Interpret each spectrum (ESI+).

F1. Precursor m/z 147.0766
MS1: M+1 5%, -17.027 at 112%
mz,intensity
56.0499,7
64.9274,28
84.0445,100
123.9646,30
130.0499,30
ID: Best structure, with high confidence: Glutamine, NC(=O)CCC(N)C(=O)O (C5H10N2O3, [M+H]+). Likely class: Carboxylic acids and derivatives. Estimated probability 0.90. Elutes at 8.7 min. Collision energy 57.
Assigned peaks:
56.0499 C3H6N+ (loss of C2H5NO3)
84.0445 C4H6NO+ (loss of CH5NO2)
130.0499 C5H8NO3+ (loss of NH3)
Chance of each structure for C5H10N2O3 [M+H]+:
Glutamine, NC(=O)CCC(N)C(=O)O (0.90)
other (0.10)

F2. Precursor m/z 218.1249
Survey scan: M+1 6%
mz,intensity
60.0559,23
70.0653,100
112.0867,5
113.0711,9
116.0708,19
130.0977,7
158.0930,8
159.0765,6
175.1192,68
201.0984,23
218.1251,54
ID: Level 3: related to the [M+H]+ ion of Valylarginine, CC(C)C(N)C(=O)NC(CCCN=C(N)N)C(=O)O, with -C4H8 (-56.0626 Da). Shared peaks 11, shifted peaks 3. Formula C7H15N5O3, [M+H]+. The scaffold is a hypothesis. Elutes at 8.7 min. Collision energy 57.
Assigned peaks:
70.0653 C4H8N+
112.0867 C5H10N3+
113.0711 C5H9N2O+
116.0708 C5H10NO2+
130.0977 C5H12N3O+ (loss of C2H4N2O2)
158.0930 C6H12N3O2+ (loss of CH4N2O)
159.0765 C6H11N2O3+ (loss of CH5N3)
175.1192 C6H15N4O2+ (loss of HNCO)
201.0984 C7H13N4O3+ (loss of NH3)
218.1251 C7H16N5O3+ (precursor)

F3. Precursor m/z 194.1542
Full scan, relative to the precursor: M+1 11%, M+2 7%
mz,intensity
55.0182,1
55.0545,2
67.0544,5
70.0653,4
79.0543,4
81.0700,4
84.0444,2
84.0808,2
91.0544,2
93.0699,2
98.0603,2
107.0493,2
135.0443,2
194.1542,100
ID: C12H20NO+; most likely C12H19NO as [M+H]+. No structure assigned. Estimated probability 0.86. Elutes at 8.7 min. Collision energy 57.
Assigned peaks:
55.0182 C3H3O+
55.0545 C4H7+
67.0544 C5H7+
70.0653 C4H8N+
79.0543 C6H7+
81.0700 C6H9+
84.0444 C4H6NO+
84.0808 C5H10N+
91.0544 C7H7+
93.0699 C7H9+
98.0603 C5H8NO+ (loss of C7H12)
107.0493 C7H7O+ (loss of C5H13N)
194.1542 C12H20NO+ (precursor)
Chance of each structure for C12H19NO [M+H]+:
1-azatricyclo[7.3.1.05,13]tridecan-2-one, O=C1CCC2CCCC3CCCN1C32 (0.15)
4-methyl-9-azatricyclo[7.3.0.03,5]dodecan-8-one, CC1C2CCC(=O)N3CCCC3CC12 (0.06)
C=CCC1CCCC(=O)N2CCCC12 (0.05)
other (0.74)

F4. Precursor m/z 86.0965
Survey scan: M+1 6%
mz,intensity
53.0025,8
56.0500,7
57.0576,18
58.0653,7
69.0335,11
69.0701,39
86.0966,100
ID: Ion formula C5H12N+; adduct and structure open. Estimated probability 1.00. Elutes at 8.7 min. Collision energy 57.
Assigned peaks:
56.0500 C3H6N+ (loss of C2H6)
58.0653 C3H8N+ (loss of C2H4)
69.0701 C5H9+ (loss of NH3)
86.0966 C5H12N+ (precursor)

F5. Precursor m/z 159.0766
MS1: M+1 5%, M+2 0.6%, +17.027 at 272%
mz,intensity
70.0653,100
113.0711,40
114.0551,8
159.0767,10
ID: Ion formula C6H11N2O3+; adduct and structure open. Likely class: Carboxylic acids and derivatives. Estimated probability 1.00. Elutes at 8.7 min. Collision energy 57.
Assigned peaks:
70.0653 C4H8N+ (loss of C2H3NO3)
113.0711 C5H9N2O+ (loss of CH2O2)
114.0551 C5H8NO2+ (loss of CH3NO)
159.0767 C6H11N2O3+ (precursor)

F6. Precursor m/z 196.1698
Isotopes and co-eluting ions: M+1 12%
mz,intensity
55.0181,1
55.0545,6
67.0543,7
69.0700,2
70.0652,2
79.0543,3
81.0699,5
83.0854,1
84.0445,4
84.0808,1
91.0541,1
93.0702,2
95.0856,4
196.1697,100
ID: Ion formula C12H22NO+; adduct and structure open. Estimated probability 1.00. Elutes at 8.6 min. Collision energy 57.
Assigned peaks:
55.0181 C3H3O+
55.0545 C4H7+
67.0543 C5H7+
69.0700 C5H9+
70.0652 C4H8N+
79.0543 C6H7+
81.0699 C6H9+
83.0854 C6H11+
84.0445 C4H6NO+
84.0808 C5H10N+
91.0541 C7H7+
93.0702 C7H9+
95.0856 C7H11+
196.1697 C12H22NO+ (precursor)

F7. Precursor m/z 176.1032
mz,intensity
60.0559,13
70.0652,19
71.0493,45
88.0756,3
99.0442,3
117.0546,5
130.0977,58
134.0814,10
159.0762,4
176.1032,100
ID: Ion formula C6H14N3O3+; adduct and structure open. Estimated probability 1.00. Elutes at 8.7 min. Collision energy 57.
Assigned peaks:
70.0652 C4H8N+
71.0493 C4H7O+
88.0756 C4H10NO+ (loss of C2H4N2O2)
99.0442 C5H7O2+ (loss of CH7N3O)
117.0546 C5H9O3+ (loss of CH5N3)
130.0977 C5H12N3O+ (loss of CH2O2)
134.0814 C5H12NO3+ (loss of CH2N2)
159.0762 C6H11N2O3+ (loss of NH3)
176.1032 C6H14N3O3+ (precursor)

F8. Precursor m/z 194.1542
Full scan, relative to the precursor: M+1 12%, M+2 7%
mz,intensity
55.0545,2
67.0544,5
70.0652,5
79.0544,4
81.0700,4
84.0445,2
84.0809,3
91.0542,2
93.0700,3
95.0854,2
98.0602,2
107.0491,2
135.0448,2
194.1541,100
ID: C12H20NO+; most likely C12H19NO as [M+H]+. No structure assigned. Estimated probability 0.85. Elutes at 8.6 min. Collision energy 57.
Assigned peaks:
55.0545 C4H7+
67.0544 C5H7+
70.0652 C4H8N+
79.0544 C6H7+
81.0700 C6H9+
84.0445 C4H6NO+
84.0809 C5H10N+
91.0542 C7H7+
93.0700 C7H9+
95.0854 C7H11+ (loss of C5H9NO)
98.0602 C5H8NO+ (loss of C7H12)
107.0491 C7H7O+ (loss of C5H13N)
194.1541 C12H20NO+ (precursor)
Chance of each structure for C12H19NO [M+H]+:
1-azatricyclo[7.3.1.05,13]tridecan-2-one, O=C1CCC2CCCC3CCCN1C32 (0.15)
4-methyl-9-azatricyclo[7.3.0.03,5]dodecan-8-one, CC1C2CCC(=O)N3CCCC3CC12 (0.06)
C=CCC1CCCC(=O)N2CCCC12 (0.05)
other (0.74)

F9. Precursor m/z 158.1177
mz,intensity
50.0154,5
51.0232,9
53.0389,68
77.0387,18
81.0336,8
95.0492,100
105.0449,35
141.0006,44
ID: Ion formula C8H16NO2+; adduct and structure open. Estimated probability 0.98. Elutes at 8.7 min. Collision energy 57.
Assigned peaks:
51.0232 C4H3+
53.0389 C4H5+
77.0387 C6H5+ (loss of C2H11NO2)
81.0336 C5H5O+ (loss of C3H11NO)
95.0492 C6H7O+ (loss of C2H9NO)

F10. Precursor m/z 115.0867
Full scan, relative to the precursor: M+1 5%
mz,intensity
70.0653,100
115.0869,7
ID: C5H11N2O+; most likely C5H10N2O as [M+H]+. No structure assigned. Likely class: Carboxylic acids and derivatives. Estimated probability 0.96. Elutes at 8.7 min. Collision energy 57.
Assigned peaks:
70.0653 C4H8N+ (loss of CH3NO)
115.0869 C5H11N2O+ (precursor)
Chance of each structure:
3-aminopiperidin-2-one, NC1CCCNC1=O as [M+H]+ (0.33)
Ornithine, NCCCC(N)C(=O)O as [M+H-H2O]+ (0.16)
other (0.51)

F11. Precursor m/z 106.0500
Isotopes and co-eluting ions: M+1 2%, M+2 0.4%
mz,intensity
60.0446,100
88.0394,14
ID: Ion formula C3H8NO3+; adduct and structure open. Likely class: Carboxylic acids and derivatives. Estimated probability 1.00. Elutes at 8.7 min. Collision energy 57.
Assigned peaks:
60.0446 C2H6NO+ (loss of CH2O2)
88.0394 C3H6NO2+ (loss of H2O)

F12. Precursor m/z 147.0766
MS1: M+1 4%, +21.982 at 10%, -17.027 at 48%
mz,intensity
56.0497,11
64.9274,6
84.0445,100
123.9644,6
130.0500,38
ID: Best structure, with high confidence: Glutamine, NC(=O)CCC(N)C(=O)O (C5H10N2O3, [M+H]+). Likely class: Carboxylic acids and derivatives. Estimated probability 0.91. Elutes at 8.6 min. Collision energy 57.
Assigned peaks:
56.0497 C3H6N+ (loss of C2H5NO3)
84.0445 C4H6NO+ (loss of CH5NO2)
130.0500 C5H8NO3+ (loss of NH3)
Chance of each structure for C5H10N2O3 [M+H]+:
Glutamine, NC(=O)CCC(N)C(=O)O (0.91)
other (0.09)

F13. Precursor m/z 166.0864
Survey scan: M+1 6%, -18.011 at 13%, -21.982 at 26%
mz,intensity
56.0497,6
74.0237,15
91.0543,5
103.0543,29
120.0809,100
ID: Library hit: Phenylalanine; C9H11NO2; [M+H]+; c1cccc(CC(N)C(=O)O)c1. Belongs to Organic acids and derivatives / Carboxylic acids and derivatives. Elutes at 8.5 min. Collision energy 57.
Assigned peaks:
91.0543 C7H7+ (loss of C2H5NO2)
103.0543 C8H7+ (loss of CH5NO2)
120.0809 C8H10N+ (loss of CH2O2)

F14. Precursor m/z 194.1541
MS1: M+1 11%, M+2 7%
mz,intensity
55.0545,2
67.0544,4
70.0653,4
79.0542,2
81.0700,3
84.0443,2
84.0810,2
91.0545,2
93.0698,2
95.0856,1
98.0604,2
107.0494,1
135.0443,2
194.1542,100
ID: C12H20NO+; most likely C12H19NO as [M+H]+. No structure assigned. Estimated probability 0.86. Elutes at 8.5 min. Collision energy 57.
Assigned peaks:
55.0545 C4H7+
67.0544 C5H7+
70.0653 C4H8N+
79.0542 C6H7+
81.0700 C6H9+
84.0443 C4H6NO+
84.0810 C5H10N+
91.0545 C7H7+
93.0698 C7H9+
95.0856 C7H11+ (loss of C5H9NO)
98.0604 C5H8NO+ (loss of C7H12)
107.0494 C7H7O+ (loss of C5H13N)
194.1542 C12H20NO+ (precursor)
Chance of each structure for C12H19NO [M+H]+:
1-azatricyclo[7.3.1.05,13]tridecan-2-one, O=C1CCC2CCCC3CCCN1C32 (0.15)
4-methyl-9-azatricyclo[7.3.0.03,5]dodecan-8-one, CC1C2CCC(=O)N3CCCC3CC12 (0.06)
C=CCC1CCCC(=O)N2CCCC12 (0.05)
other (0.74)

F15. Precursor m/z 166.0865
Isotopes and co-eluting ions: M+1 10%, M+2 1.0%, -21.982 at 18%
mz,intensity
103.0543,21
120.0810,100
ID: Phenylalanine, C9H11NO2, [M+H]+, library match (level 2). SMILES NC(Cc1ccccc1)C(=O)O. Belongs to Organic acids and derivatives > Carboxylic acids and derivatives. Elutes at 8.7 min. Collision energy 57.
Assigned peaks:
103.0543 C8H7+ (loss of CH5NO2)
120.0810 C8H10N+ (loss of CH2O2)

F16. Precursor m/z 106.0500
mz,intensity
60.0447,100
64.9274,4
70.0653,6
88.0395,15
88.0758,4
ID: Ion formula C3H8NO3+; adduct and structure open. Likely class: Carboxylic acids and derivatives. Estimated probability 1.00. Elutes at 8.6 min. Collision energy 57.
Assigned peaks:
60.0447 C2H6NO+ (loss of CH2O2)
88.0395 C3H6NO2+ (loss of H2O)

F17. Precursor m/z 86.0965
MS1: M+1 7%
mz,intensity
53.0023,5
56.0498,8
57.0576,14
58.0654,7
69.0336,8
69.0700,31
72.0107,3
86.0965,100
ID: Ion formula C5H12N+; adduct and structure open. Estimated probability 1.00. Elutes at 8.6 min. Collision energy 57.
Assigned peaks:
56.0498 C3H6N+ (loss of C2H6)
58.0654 C3H8N+ (loss of C2H4)
69.0700 C5H9+ (loss of NH3)
86.0965 C5H12N+ (precursor)

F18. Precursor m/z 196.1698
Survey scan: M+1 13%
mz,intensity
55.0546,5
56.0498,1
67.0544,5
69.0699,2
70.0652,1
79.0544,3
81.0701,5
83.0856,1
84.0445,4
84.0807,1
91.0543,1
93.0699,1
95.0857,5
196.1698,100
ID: Ion formula C12H22NO+; adduct and structure open. Estimated probability 1.00. Elutes at 8.7 min. Collision energy 57.
Assigned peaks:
55.0546 C4H7+
56.0498 C3H6N+
67.0544 C5H7+
69.0699 C5H9+
70.0652 C4H8N+
79.0544 C6H7+
81.0701 C6H9+
83.0856 C6H11+
84.0445 C4H6NO+
84.0807 C5H10N+
91.0543 C7H7+
93.0699 C7H9+
95.0857 C7H11+
196.1698 C12H22NO+ (precursor)

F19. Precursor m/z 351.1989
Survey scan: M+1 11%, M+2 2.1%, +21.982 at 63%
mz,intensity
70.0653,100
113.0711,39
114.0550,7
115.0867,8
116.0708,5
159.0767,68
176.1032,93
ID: Ion formula C12H27N6O6+; adduct and structure open. Likely class: Carboxylic acids and derivatives. Estimated probability 1.00. Elutes at 8.7 min. Collision energy 57.
Assigned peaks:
70.0653 C4H8N+
113.0711 C5H9N2O+
114.0550 C5H8NO2+
115.0867 C5H11N2O+
116.0708 C5H10NO2+
159.0767 C6H11N2O3+
176.1032 C6H14N3O3+

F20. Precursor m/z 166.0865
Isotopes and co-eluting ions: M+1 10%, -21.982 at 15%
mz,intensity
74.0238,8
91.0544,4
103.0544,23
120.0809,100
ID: C9H11NO2, seen as [M+H]+. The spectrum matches Phenylalanine, NC(Cc1ccccc1)C(=O)O (MSI level 2). Belongs to Organic acids and derivatives > Carboxylic acids and derivatives. Elutes at 8.6 min. Collision energy 57.
Assigned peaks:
91.0544 C7H7+ (loss of C2H5NO2)
103.0544 C8H7+ (loss of CH5NO2)
120.0809 C8H10N+ (loss of CH2O2)

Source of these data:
Organism listed for the study: Eggerthella lenta
Mass spectrometer: Thermo Q Exactive HF hybrid Orbitrap
This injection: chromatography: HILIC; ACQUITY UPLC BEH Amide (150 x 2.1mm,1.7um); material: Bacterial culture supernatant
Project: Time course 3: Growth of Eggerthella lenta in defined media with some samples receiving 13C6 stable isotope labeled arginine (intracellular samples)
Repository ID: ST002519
